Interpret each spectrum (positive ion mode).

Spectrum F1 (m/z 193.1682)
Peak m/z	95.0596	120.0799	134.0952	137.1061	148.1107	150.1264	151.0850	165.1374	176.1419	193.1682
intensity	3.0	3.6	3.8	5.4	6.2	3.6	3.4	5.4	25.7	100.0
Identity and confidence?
Likely formula C12H20N2 ([M+H]+, ion C12H21N2+). Retention 2.5 min.

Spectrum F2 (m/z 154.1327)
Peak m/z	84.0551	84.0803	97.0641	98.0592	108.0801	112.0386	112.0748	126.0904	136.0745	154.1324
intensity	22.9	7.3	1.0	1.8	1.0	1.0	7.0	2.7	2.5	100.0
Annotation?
Likely formula C8H15N3 ([M+H]+, ion C8H16N3+). Retention 1.8 min.

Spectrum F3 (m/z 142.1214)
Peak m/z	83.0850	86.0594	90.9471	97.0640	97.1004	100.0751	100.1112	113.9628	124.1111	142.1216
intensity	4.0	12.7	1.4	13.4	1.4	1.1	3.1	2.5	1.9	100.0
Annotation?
Likely formula C8H15NO ([M+H]+, ion C8H16NO+). Retention 2.5 min.

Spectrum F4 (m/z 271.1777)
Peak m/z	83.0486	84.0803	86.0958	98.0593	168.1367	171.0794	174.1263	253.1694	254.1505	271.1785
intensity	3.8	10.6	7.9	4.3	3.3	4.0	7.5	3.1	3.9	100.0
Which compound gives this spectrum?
Best formula C17H22N2O as [M+H]+; not identified further. Retention 2.6 min.

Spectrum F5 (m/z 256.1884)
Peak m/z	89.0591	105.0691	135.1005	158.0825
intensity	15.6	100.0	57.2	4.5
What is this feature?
Likely formula C14H22O3 ([M+NH4]+, ion C14H26NO3+). Class: Benzene and substituted derivatives. Retention 4.1 min.
Possible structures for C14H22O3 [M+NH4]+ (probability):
  CCOCCOCCOC(C)c1ccccc1 (in silico), p=15%
  not listed, p=85%

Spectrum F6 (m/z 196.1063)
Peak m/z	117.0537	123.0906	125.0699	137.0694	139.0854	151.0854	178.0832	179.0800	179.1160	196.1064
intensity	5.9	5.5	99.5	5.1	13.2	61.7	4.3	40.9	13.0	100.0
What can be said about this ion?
Tentative composition C9H14N3O2+. Retention 0.7 min.

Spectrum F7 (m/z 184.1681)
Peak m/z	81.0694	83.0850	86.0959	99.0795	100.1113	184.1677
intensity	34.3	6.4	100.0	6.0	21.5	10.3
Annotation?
Likely formula C11H21NO ([M+H]+, ion C11H22NO+). Retention 4.2 min.

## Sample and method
Sample origin: Homo sapiens
Acquired on: Q Exactive
Extract: methanol-water (1:1)
Material: tooth powder
Clinical group: no disease reported
Method: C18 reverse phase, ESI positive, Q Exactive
Project: phase2 1000 teeth
Keywords: Teeth, Stains
